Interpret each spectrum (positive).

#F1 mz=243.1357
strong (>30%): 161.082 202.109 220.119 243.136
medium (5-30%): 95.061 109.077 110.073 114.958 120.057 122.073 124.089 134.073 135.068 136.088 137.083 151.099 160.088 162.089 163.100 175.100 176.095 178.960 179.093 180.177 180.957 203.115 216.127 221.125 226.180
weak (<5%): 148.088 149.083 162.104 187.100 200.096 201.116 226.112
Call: Composition C12H15N6+; not identified further. This ion alone may not settle the call. Observed at 426 s.
Peak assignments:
95.061 C5H7N2+
137.083 C6H9N4+
161.082 C8H9N4+
202.109 C10H12N5+
243.136 C12H15N6+ (precursor)

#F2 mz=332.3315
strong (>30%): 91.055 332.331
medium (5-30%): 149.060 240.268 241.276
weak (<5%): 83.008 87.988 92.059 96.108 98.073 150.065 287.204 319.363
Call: Composition C23H42N+; not identified further. Likely class: Benzene and substituted derivatives. Observed at 440 s.
Peak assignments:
91.055 C7H7+
240.268 C16H34N+
332.331 C23H42N+ (precursor)

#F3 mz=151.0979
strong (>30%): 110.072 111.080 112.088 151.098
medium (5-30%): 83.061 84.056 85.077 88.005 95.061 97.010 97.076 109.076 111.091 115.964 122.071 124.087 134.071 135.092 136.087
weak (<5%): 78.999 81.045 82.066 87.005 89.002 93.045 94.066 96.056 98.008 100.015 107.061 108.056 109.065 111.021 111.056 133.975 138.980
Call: Composition C7H11N4+; not identified further. Possibly formed in the source. Observed at 431 s.
Peak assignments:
83.061 C4H7N2+
84.056 C3H6N3+
85.077 C4H9N2+
93.045 C5H5N2+
95.061 C5H7N2+
97.076 C5H9N2+
107.061 C6H7N2+
109.076 C6H9N2+
110.072 C5H8N3+
111.091 C6H11N2+
112.088 C5H10N3+
122.071 C6H8N3+
124.087 C6H10N3+
134.071 C7H8N3+
151.098 C7H11N4+ (precursor)

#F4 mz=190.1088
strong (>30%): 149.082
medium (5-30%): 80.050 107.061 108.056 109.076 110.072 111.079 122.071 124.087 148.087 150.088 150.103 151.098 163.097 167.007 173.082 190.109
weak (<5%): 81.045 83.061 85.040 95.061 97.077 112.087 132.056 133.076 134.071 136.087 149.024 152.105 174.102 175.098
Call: Composition C9H12N5+; not identified further. Observed at 436 s.
Peak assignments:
80.050 C5H6N+
107.061 C6H7N2+
108.056 C5H6N3+
109.076 C6H9N2+
110.072 C5H8N3+
122.071 C6H8N3+
124.087 C6H10N3+
148.087 C8H10N3+
149.082 C7H9N4+
150.103 C8H12N3+
151.098 C7H11N4+
163.097 C8H11N4+
173.082 C9H9N4+
190.109 C9H12N5+ (precursor)

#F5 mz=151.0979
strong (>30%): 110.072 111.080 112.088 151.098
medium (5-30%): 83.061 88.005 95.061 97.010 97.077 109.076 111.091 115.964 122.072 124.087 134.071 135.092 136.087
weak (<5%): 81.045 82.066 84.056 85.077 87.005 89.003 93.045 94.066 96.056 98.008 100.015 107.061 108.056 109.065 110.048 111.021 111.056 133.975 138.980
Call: Composition C7H11N4+; not identified further. Observed at 440 s.
Peak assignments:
82.066 C5H8N+
83.061 C4H7N2+
84.056 C3H6N3+
85.077 C4H9N2+
93.045 C5H5N2+
95.061 C5H7N2+
97.077 C5H9N2+
109.076 C6H9N2+
110.072 C5H8N3+
111.091 C6H11N2+
112.088 C5H10N3+
122.072 C6H8N3+
124.087 C6H10N3+
134.071 C7H8N3+
151.098 C7H11N4+ (precursor)

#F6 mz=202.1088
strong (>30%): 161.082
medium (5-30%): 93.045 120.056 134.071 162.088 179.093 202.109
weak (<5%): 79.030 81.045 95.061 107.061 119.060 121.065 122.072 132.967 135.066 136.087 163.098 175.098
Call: Composition C10H12N5+; not identified further. Observed at 435 s.
Peak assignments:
79.030 C4H3N2+
93.045 C5H5N2+
120.056 C6H6N3+
134.071 C7H8N3+
161.082 C8H9N4+
163.098 C8H11N4+
202.109 C10H12N5+ (precursor)

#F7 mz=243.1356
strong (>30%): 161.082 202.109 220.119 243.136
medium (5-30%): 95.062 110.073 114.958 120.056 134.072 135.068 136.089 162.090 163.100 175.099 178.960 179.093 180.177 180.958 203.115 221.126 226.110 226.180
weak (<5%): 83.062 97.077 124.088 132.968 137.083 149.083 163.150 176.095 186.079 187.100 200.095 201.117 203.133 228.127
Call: Composition C12H15N6+; not identified further. This ion alone may not settle the call. Observed at 432 s.
Peak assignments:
120.056 C6H6N3+
134.072 C7H8N3+
161.082 C8H9N4+
202.109 C10H12N5+
226.110 C12H12N5+
243.136 C12H15N6+ (precursor)

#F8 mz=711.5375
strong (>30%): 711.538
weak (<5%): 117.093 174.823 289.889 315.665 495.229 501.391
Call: No confident match or formula. Observed at 435 s.

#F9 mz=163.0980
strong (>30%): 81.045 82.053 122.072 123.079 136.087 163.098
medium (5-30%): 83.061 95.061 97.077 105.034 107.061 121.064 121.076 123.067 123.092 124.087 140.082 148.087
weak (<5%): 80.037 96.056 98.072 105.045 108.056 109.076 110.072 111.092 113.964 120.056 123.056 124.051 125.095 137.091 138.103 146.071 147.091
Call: Composition C8H11N4+; not identified further. Observed at 426 s.
Peak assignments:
81.045 C4H5N2+
83.061 C4H7N2+
95.061 C5H7N2+
97.077 C5H9N2+
107.061 C6H7N2+
120.056 C6H6N3+
121.076 C7H9N2+
122.072 C6H8N3+
123.067 C5H7N4+
123.079 C6H9N3+•
123.092 C7H11N2+
124.087 C6H10N3+
136.087 C7H10N3+
146.071 C8H8N3+
163.098 C8H11N4+ (precursor)

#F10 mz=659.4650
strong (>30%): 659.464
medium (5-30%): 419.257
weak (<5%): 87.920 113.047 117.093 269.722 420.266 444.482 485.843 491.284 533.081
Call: No annotation. Observed at 429 s.

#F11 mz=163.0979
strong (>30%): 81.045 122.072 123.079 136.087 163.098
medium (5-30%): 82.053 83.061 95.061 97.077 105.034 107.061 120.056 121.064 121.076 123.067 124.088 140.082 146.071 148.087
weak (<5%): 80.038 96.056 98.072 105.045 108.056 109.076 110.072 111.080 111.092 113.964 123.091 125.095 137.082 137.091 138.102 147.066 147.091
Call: Composition C8H11N4+; not identified further. Observed at 438 s.
Peak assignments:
81.045 C4H5N2+
83.061 C4H7N2+
95.061 C5H7N2+
97.077 C5H9N2+
98.072 C4H8N3+
107.061 C6H7N2+
109.076 C6H9N2+
120.056 C6H6N3+
121.076 C7H9N2+
122.072 C6H8N3+
123.067 C5H7N4+
123.079 C6H9N3+•
123.091 C7H11N2+
124.088 C6H10N3+
136.087 C7H10N3+
146.071 C8H8N3+
163.098 C8H11N4+ (precursor)

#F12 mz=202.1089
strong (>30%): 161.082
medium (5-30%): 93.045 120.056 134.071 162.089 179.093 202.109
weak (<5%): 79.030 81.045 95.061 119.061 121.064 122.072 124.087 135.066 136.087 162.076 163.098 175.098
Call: Composition C10H12N5+; not identified further. Observed at 441 s.
Peak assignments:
79.030 C4H3N2+
93.045 C5H5N2+
120.056 C6H6N3+
134.071 C7H8N3+
136.087 C7H10N3+
161.082 C8H9N4+
163.098 C8H11N4+
202.109 C10H12N5+ (precursor)

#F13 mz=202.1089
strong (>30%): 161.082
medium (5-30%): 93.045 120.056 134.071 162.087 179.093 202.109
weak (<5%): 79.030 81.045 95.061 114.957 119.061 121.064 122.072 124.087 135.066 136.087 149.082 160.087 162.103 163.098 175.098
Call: Composition C10H12N5+; not identified further. Observed at 429 s.
Peak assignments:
79.030 C4H3N2+
93.045 C5H5N2+
95.061 C5H7N2+
120.056 C6H6N3+
122.072 C6H8N3+
134.071 C7H8N3+
135.066 C6H7N4+
136.087 C7H10N3+
161.082 C8H9N4+
163.098 C8H11N4+
202.109 C10H12N5+ (precursor)

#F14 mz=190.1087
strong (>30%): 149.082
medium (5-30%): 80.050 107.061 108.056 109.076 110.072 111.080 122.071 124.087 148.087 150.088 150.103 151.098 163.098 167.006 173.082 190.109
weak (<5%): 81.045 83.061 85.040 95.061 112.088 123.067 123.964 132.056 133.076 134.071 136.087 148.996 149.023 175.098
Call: Composition C9H12N5+; not identified further. Observed at 442 s.
Peak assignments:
80.050 C5H6N+
107.061 C6H7N2+
108.056 C5H6N3+
109.076 C6H9N2+
110.072 C5H8N3+
122.071 C6H8N3+
124.087 C6H10N3+
148.087 C8H10N3+
149.082 C7H9N4+
150.103 C8H12N3+
151.098 C7H11N4+
163.098 C8H11N4+
173.082 C9H9N4+
190.109 C9H12N5+ (precursor)

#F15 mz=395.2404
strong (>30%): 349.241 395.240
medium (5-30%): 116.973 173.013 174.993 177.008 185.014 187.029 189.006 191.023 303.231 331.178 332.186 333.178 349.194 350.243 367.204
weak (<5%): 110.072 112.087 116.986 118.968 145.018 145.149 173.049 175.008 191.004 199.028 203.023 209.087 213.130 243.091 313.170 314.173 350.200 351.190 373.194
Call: Unassigned. Observed at 435 s.

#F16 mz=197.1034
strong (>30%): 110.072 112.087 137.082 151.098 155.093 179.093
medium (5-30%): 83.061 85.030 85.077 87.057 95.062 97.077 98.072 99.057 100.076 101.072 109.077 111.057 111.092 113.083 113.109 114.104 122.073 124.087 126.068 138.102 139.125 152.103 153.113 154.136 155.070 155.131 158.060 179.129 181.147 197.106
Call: C8H13N4O2+; most likely C8H12N4O2 as [M+H]+. No structure assigned. Observed at 434 s.
Peak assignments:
83.061 C4H7N2+
85.077 C4H9N2+
97.077 C5H9N2+
98.072 C4H8N3+
100.076 C5H10NO+
101.072 C4H9N2O+
110.072 C5H8N3+
111.092 C6H11N2+
112.087 C5H10N3+
113.083 C4H9N4+
124.087 C6H10N3+
137.082 C6H9N4+
138.102 C7H12N3+
151.098 C7H11N4+
153.113 C7H13N4+
155.070 C6H9N3O2+•
155.093 C6H11N4O+
179.093 C8H11N4O+
Ranked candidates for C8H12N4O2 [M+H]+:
2-acetamido-3-(1H-imidazol-5-yl)propanamide, CC(=O)NC(Cc1cnc[nH]1)C(N)=O: 9%
N-acetyl-2-amino-3-(1H-imidazol-5-yl)propanamide, CC(=O)NC(=O)C(N)Cc1cnc[nH]1: 6%
CC(=N)NC(Cc1cnc[nH]1)C(=O)O (in silico): 3%
other: 82%

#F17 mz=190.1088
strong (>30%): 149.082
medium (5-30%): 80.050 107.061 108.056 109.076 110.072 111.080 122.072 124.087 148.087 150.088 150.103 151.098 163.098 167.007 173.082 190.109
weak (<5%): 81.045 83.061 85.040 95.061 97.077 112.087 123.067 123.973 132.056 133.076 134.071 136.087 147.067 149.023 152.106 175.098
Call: Composition C9H12N5+; not identified further. Observed at 430 s.
Peak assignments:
80.050 C5H6N+
107.061 C6H7N2+
108.056 C5H6N3+
109.076 C6H9N2+
110.072 C5H8N3+
122.072 C6H8N3+
124.087 C6H10N3+
148.087 C8H10N3+
149.082 C7H9N4+
150.103 C8H12N3+
151.098 C7H11N4+
163.098 C8H11N4+
173.082 C9H9N4+
190.109 C9H12N5+ (precursor)

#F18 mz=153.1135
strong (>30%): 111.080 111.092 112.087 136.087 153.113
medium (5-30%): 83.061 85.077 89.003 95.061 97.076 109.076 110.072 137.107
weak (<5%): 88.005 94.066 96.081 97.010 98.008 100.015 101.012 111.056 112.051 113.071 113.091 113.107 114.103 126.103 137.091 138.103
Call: Composition C7H13N4+; not identified further. Observed at 437 s.
Peak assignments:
83.061 C4H7N2+
85.077 C4H9N2+
95.061 C5H7N2+
97.076 C5H9N2+
109.076 C6H9N2+
110.072 C5H8N3+
111.092 C6H11N2+
112.087 C5H10N3+
113.107 C6H13N2+
114.103 C5H12N3+
136.087 C7H10N3+
153.113 C7H13N4+ (precursor)

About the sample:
Organism: Homo sapiens
Mass spectrometer: Q Exactive
Preparation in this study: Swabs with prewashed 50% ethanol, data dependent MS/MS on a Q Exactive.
Extract: 50% ethanol swab
Material: skin or object surface swab
Study: MS Group 4 Person 4.1 through 4.4
Accession: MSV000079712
